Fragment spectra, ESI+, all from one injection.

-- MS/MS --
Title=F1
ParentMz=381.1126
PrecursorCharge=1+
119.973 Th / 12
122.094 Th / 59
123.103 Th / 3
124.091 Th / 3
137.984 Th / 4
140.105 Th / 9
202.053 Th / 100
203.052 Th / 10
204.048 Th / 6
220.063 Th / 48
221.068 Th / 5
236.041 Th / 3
Composition C12H26N2NaO6S2+; not identified further. RT = 50 s.
Assigned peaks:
122.094 C6H13NNa+
140.105 C6H15NNaO+
202.053 C8H12NO3S+

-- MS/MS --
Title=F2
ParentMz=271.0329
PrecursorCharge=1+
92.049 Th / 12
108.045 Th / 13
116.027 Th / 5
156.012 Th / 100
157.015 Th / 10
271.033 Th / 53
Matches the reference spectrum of sulfamethizole. Formula C9H10N4O2S2, ion [M+H]+, structure c1(S(=O)(=O)Nc2nnc(C)s2)ccc(N)cc1. RT = 135 s.
Assigned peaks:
92.049 C6H6N+ (piece *c1ccc(N)cc1)
108.045 C6H6NO+
116.027 C3H6N3S+
156.012 C6H6NO2S+ (piece *S(=O)(=O)c1ccc(N)cc1)
271.033 precursor

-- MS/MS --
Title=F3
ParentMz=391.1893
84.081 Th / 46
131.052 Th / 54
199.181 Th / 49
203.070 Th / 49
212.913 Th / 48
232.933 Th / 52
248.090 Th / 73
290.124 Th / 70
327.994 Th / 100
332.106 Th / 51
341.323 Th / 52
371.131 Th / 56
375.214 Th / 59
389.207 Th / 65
No annotation. RT = 189 s

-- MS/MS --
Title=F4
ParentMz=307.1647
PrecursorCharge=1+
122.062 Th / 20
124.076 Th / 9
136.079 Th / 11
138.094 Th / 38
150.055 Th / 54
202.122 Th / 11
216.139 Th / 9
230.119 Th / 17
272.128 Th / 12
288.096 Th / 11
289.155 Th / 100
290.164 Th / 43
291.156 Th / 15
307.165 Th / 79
Best ion formula, uncertain: C16H23N2O4+. RT = 195 s.
Assigned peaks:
124.076 C7H10NO+
150.055 C8H8NO2+
202.122 C13H16NO+
216.139 C14H18NO+ (C2H5NO3 lost)
230.119 C14H16NO2+ (C2H7NO2 lost)
272.128 C16H18NO3+ (H2O + NH3 lost)
289.155 C16H21N2O3+ (H2O lost)
307.165 precursor

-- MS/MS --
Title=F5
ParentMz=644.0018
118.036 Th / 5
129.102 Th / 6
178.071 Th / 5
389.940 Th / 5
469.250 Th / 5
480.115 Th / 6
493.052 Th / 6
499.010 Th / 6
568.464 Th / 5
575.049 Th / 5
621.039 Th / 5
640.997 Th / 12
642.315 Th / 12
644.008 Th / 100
Unassigned. RT = 278 s

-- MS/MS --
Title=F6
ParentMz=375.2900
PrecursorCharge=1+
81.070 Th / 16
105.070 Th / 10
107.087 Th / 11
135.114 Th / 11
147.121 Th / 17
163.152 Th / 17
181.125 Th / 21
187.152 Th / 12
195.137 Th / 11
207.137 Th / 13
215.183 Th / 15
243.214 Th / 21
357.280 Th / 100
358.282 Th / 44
Composition C24H39O3+; not identified further. Class: Steroids and steroid derivatives. RT = 294 s.
Assigned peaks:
81.070 C6H9+
105.070 C8H9+
107.087 C8H11+
195.137 C12H19O2+
207.137 C13H19O2+
357.280 C24H37O2+ (H2O lost)

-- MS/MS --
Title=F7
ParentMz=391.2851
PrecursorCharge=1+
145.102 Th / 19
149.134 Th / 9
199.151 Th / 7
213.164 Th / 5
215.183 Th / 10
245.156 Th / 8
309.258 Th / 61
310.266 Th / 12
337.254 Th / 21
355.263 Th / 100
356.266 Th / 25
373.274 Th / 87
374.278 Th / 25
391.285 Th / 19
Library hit: 12-Ketolithocholic acid; C24H38O4; [M+H]+; CC(CCC(=O)O)C1CCC2C3CCC4CC(O)CCC4(C)C3CC(=O)C12C. RT = 298 s.
Assigned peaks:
145.102 C11H13+
213.164 C16H21+
309.258 C23H33+ (CH6O4 lost)
337.254 C24H33O+ (3 H2O lost)
355.263 C24H35O2+ (2 H2O lost)
373.274 C24H37O3+ (H2O lost)
391.285 precursor

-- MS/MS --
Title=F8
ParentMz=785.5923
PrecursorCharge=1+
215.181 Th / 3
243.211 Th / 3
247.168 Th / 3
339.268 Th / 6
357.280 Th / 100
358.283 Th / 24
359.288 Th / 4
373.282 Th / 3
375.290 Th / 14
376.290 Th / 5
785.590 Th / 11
Composition C48H81O8+; not identified further. Class: Steroids and steroid derivatives. RT = 316 s.
Candidates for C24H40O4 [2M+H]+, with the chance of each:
ChenoDeoxyCholic acid, CC(CCC(=O)O)C1CCC2C3C(O)CC4CC(O)CCC4(C)C3CCC12C 0.30
Hyodeoxycholic acid, CC(CCC(=O)O)C1CCC2C3CC(O)C4CC(O)CCC4(C)C3CCC12C 0.06
not listed 0.64
Assigned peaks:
339.268 C24H35O+
357.280 C24H37O2+
375.290 C24H39O3+
785.590 precursor

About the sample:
Organism or sample type: Homo sapiens
MS platform: impact
Sample metadata: clinical group: healthy; method: C18 reverse phase, ESI positive, Maxis Impact HD; extract: ethanol-water (9:1); time: day 18; material: feces
Data set: Malawi Legume Study
